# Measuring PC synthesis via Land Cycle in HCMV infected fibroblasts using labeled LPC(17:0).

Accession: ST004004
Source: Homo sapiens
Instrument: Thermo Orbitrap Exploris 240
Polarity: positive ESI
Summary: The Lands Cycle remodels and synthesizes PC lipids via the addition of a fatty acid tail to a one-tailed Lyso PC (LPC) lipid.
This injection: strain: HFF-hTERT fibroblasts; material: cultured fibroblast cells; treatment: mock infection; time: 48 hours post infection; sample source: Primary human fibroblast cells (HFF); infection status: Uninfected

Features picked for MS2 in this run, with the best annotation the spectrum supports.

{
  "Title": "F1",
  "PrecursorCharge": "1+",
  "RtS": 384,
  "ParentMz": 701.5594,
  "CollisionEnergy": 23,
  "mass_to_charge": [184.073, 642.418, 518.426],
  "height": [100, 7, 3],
  "annotation": ["C5H15NO4P+", "", ""]
}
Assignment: Lipid SM 34:2;O2 (C39H77N2O6P, [M+H]+); chains and positions are not fixed.

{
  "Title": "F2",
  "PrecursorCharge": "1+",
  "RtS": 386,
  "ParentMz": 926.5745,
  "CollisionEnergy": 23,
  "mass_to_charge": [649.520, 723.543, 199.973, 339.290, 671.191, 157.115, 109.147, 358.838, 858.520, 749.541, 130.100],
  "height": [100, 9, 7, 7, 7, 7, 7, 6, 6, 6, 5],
  "annotation": ["C43H69O4+", "", "", "C21H39O3+", "", "", "", "", "", "", ""]
}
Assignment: Lipid: PI 40:7 (C49H81O13P, [M+NH4]+).

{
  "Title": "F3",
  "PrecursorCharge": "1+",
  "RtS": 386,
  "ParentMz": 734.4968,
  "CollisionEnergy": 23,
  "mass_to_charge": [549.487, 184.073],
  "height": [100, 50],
  "annotation": ["C35H65O4+ (C3H8NO6P lost)", ""]
}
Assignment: Level 3: PS 32:1 | C38H72NO10P | [M+H]+.

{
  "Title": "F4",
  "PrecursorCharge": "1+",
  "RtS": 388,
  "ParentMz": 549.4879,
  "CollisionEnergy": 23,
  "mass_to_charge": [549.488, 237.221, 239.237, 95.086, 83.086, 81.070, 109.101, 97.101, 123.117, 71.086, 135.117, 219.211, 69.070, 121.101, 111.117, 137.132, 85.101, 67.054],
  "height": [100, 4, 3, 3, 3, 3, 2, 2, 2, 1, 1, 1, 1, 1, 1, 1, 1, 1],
  "annotation": ["C35H65O4+ precursor", "C16H29O+", "C16H31O+", "C7H11+", "C6H11+", "C6H9+", "C8H13+", "C7H13+", "C9H15+", "C5H11+", "C10H15+", "C16H27+", "C5H9+", "C9H13+", "C8H15+", "C10H17+", "C6H13+", "C5H7+"]
}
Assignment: Composition C35H65O4+; not identified further. Class: Glycerolipids.

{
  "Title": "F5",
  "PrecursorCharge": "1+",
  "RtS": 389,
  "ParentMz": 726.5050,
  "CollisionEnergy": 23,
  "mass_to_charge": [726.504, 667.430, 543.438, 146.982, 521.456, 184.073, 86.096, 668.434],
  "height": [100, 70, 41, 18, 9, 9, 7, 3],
  "annotation": ["C38H74NNaO8P+ precursor", "C35H65NaO8P+ (C3H9N lost)", "C33H60NaO4+ (C5H14NO4P lost)", "C2H5NaO4P+", "C33H61O4+", "", "C5H12N+", ""]
}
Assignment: Composition C38H74NNaO8P+; not identified further. Class: Glycerophospholipids.

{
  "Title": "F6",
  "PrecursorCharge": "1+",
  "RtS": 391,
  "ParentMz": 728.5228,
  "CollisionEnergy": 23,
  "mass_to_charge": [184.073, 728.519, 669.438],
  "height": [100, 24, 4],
  "annotation": ["C5H15NO4P+", "C40H75NO8P+ precursor", ""]
}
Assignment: Lipid PC 32:3 (C40H74NO8P, [M+H]+); chains and positions are not fixed.

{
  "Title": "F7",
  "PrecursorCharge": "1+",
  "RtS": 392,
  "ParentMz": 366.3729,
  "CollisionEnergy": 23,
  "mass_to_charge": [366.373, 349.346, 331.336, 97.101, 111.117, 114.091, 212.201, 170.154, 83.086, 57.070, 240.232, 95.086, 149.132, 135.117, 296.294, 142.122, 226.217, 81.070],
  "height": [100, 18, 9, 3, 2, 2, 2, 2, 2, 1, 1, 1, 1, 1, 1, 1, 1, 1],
  "annotation": ["C24H48NO+ precursor", "C24H45O+ (NH3 lost)", "C24H43+ (H2O + NH3 lost)", "C7H13+", "C8H15+", "C6H12NO+", "C13H26NO+ (C11H22 lost)", "C10H20NO+ (C14H28 lost)", "C6H11+", "C4H9+", "C15H30NO+ (C9H18 lost)", "C7H11+", "C11H17+", "C10H15+", "C19H38NO+ (C5H10 lost)", "C8H16NO+", "C14H28NO+ (C10H20 lost)", "C6H9+"]
}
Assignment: Composition C24H48NO+; not identified further. Class: Fatty Acyls.

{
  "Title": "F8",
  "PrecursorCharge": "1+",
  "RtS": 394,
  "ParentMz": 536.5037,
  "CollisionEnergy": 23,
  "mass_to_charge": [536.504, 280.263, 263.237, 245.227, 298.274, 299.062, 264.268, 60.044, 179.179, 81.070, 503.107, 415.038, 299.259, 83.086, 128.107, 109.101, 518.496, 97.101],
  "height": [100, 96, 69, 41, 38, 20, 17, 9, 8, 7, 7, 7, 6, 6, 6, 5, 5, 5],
  "annotation": ["C34H66NO3+ precursor", "C18H34NO+", "C18H31O+", "C18H29+", "C18H36NO2+", "", "C18H34N+", "C2H6NO+", "C13H23+", "C6H9+", "", "", "C18H35O3+", "C6H11+", "C7H14NO+", "C8H13+", "", "C7H13+"]
}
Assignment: Composition C34H66NO3+; not identified further.

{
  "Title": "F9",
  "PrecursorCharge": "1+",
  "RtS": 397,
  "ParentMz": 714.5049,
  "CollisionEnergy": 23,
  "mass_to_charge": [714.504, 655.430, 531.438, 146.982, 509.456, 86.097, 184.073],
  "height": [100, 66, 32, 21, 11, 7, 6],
  "annotation": ["C37H74NNaO8P+ precursor", "C34H65NaO8P+ (C3H9N lost)", "C32H60NaO4+ (C5H14NO4P lost)", "C2H5NaO4P+", "C32H61O4+", "C5H12N+", ""]
}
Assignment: C37H74NNaO8P+; most likely C37H74NO8P as [M+Na]+. No structure assigned. Class: Glycerophospholipids.

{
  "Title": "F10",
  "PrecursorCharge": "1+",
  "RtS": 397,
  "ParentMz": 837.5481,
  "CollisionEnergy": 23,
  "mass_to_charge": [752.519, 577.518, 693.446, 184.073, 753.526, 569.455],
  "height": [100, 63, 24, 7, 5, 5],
  "annotation": ["", "C37H69O4+", "", "", "", "C30H66O7P+"]
}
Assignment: C43H82O13P+; most likely C43H81O13P as [M+H]+. No structure assigned. Class: Glycerophospholipids.

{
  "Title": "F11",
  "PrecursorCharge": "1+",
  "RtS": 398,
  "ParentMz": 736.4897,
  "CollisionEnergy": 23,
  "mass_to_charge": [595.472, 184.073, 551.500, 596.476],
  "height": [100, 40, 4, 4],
  "annotation": ["C39H63O4+ (C2H8NO4P lost)", "C5H15NO4P+", "", ""]
}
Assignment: Composition C41H71NO8P+; not identified further. Class: Glycerophospholipids.

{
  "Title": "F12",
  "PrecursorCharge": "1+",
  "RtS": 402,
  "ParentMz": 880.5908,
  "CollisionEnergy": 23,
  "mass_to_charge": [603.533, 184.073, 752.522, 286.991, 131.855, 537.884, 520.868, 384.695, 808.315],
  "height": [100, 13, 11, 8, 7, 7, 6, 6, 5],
  "annotation": ["C39H71O4+", "", "C42H75NO8P+ (C3H12O5 lost)", "", "", "", "", "", ""]
}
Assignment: [M+NH4]+ of PI 36:2, C45H83O13P (rule-based lipid annotation). Only the total of carbons and double bonds is known.

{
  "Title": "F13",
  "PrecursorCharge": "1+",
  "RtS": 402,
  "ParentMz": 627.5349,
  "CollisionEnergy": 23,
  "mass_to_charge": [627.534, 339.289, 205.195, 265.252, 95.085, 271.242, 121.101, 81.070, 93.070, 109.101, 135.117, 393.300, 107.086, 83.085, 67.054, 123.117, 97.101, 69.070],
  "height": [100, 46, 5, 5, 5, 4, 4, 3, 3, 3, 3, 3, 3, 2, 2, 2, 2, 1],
  "annotation": ["C41H71O4+ precursor", "C21H39O3+", "C15H25+", "C18H33O+", "C7H11+", "C20H31+", "C9H13+", "C6H9+", "C7H9+", "C8H13+", "C10H15+", "C24H41O4+", "C8H11+", "C6H11+", "C5H7+", "", "", ""]
}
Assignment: C41H71O4+; most likely C41H72O5 as [M+H-H2O]+. No structure assigned. Class: Glycerolipids.

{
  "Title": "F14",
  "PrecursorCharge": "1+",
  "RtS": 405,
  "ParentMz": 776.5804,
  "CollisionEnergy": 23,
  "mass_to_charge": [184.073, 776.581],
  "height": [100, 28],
  "annotation": ["C5H15NO4P+", "C42H83NO9P+ precursor"]
}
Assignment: Composition C42H83NO9P+; not identified further. Class: Glycerophospholipids.

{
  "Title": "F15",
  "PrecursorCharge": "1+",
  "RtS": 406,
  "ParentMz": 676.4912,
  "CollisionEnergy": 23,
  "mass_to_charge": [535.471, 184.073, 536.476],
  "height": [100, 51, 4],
  "annotation": ["C34H63O4+ (C2H8NO4P lost)", "C5H15NO4P+", ""]
}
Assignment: Composition C36H71NO8P+; not identified further. Class: Glycerophospholipids.

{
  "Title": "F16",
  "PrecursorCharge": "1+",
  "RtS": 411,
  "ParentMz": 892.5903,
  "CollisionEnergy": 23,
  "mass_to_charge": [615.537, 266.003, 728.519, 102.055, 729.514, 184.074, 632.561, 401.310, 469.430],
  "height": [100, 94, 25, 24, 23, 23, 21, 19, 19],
  "annotation": ["", "", "", "C4H8NO2+", "", "C5H15NO4P+", "C40H74NO4+", "", ""]
}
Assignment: Ion formula probably C46H87NO13P+. Another ion of the same compound would help confirm this.

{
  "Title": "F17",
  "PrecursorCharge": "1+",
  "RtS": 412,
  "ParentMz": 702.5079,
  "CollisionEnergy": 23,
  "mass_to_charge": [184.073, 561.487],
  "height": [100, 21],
  "annotation": ["C5H15NO4P+", "C36H65O4+ (C2H8NO4P lost)"]
}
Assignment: Composition C38H73NO8P+; not identified further. Class: Glycerophospholipids.

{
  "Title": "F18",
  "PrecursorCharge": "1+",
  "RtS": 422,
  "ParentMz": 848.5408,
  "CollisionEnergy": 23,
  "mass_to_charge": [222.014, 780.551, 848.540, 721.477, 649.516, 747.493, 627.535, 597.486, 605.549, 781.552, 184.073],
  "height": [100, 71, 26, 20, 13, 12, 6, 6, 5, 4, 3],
  "annotation": ["C4H10NNaO6P+", "", "C45H80NNaO10P+ precursor", "C39H71NaO8P+ (C6H9NO2 lost)", "", "C41H73NaO8P+ (C4H7NO2 lost)", "C41H71O4+", "", "", "", ""]
}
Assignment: Composition C45H80NNaO10P+; not identified further. Another ion of the same compound would help confirm this.

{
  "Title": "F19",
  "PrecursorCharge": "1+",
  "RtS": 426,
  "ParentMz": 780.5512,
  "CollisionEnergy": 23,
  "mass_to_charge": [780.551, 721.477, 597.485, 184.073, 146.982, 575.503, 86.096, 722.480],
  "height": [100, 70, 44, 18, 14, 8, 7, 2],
  "annotation": ["C42H80NNaO8P+ precursor", "C39H71NaO8P+ (C3H9N lost)", "", "", "C2H5NaO4P+", "C37H67O4+", "C5H12N+", ""]
}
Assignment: Composition C42H80NNaO8P+; not identified further. Class: Glycerophospholipids.

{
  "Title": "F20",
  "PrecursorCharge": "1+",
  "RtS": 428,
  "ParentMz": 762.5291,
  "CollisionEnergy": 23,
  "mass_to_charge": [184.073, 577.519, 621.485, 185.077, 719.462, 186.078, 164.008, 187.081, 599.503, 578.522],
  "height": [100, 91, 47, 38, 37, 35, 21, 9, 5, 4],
  "annotation": ["C5H15NO4P+", "C37H69O4+ (C3H8NO6P lost)", "C34H70O7P+ (C6H7NO3 lost)", "", "", "", "", "", "C39H67O4+ (CH10NO6P lost)", ""]
}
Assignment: C40H77NO10P+; most likely C40H76NO10P as [M+H]+. No structure assigned. Class: Glycerophospholipids.

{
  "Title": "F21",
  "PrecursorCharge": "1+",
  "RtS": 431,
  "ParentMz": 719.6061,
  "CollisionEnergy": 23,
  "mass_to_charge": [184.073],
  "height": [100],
  "annotation": ["C5H15NO4P+"]
}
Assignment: C40H84N2O6P+; most likely C40H83N2O6P as [M+H]+. No structure assigned. Class: Sphingolipids.

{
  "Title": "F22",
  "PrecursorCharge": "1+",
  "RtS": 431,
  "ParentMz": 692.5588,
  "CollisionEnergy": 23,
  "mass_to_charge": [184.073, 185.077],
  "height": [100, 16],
  "annotation": ["C5H15NO4P+", ""]
}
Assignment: C38H79NO7P+; most likely C38H78NO7P as [M+H]+. No structure assigned. Class: Glycerophospholipids.

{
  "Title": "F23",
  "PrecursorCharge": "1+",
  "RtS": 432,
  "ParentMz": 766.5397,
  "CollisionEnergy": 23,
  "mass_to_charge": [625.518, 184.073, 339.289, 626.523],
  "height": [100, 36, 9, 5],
  "annotation": ["C41H69O4+ (C2H8NO4P lost)", "C5H15NO4P+", "C21H39O3+", ""]
}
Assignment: Composition C43H77NO8P+; not identified further. Class: Glycerophospholipids.

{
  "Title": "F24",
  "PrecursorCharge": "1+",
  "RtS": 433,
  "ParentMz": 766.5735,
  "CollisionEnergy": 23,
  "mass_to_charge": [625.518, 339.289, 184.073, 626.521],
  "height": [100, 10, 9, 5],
  "annotation": ["", "C21H39O3+", "C5H15NO4P+", ""]
}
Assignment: Composition C44H81NO7P+; not identified further. Class: Glycerophospholipids.

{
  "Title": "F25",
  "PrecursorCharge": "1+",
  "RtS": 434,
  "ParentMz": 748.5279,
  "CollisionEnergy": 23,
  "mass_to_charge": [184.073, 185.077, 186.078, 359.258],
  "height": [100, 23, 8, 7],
  "annotation": ["C5H15NO4P+", "", "", "C23H35O3+"]
}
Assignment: Composition C43H75NO7P+; not identified further. Class: Glycerophospholipids.

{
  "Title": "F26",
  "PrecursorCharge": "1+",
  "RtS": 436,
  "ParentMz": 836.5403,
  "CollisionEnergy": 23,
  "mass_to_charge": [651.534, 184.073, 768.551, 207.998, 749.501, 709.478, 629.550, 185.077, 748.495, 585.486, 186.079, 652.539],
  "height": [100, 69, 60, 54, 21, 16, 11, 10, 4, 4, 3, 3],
  "annotation": ["", "C5H15NO4P+", "", "", "C42H72NO8P+•", "", "C41H73O4+", "", "", "", "", ""]
}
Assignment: C46H79NO10P+; most likely C46H78NO10P as [M+H]+. No structure assigned. Class: Glycerophospholipids.

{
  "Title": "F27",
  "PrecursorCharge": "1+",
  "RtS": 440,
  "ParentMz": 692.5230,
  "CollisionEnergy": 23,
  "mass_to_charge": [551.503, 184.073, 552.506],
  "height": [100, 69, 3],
  "annotation": ["C35H67O4+ (C2H8NO4P lost)", "C5H15NO4P+", ""]
}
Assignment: Composition C37H75NO8P+; not identified further. Class: Glycerophospholipids.

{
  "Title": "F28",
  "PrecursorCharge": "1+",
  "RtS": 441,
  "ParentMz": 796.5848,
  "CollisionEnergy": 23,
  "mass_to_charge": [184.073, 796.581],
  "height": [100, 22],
  "annotation": ["C5H15NO4P+", "C45H83NO8P+ precursor"]
}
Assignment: C45H83NO8P+; most likely C45H82NO8P as [M+H]+. No structure assigned. Class: Glycerophospholipids.

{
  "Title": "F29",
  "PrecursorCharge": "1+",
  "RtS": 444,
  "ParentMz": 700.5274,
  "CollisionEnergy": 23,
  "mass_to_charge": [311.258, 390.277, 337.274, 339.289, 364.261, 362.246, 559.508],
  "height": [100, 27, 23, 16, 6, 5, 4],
  "annotation": ["C19H35O3+", "C20H41NO4P+", "C21H37O3+", "C21H39O3+", "C18H39NO4P+", "C18H37NO4P+", "C37H67O3+ (C2H8NO4P lost)"]
}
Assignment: C39H75NO7P+; most likely C39H74NO7P as [M+H]+. No structure assigned. Class: Glycerophospholipids.
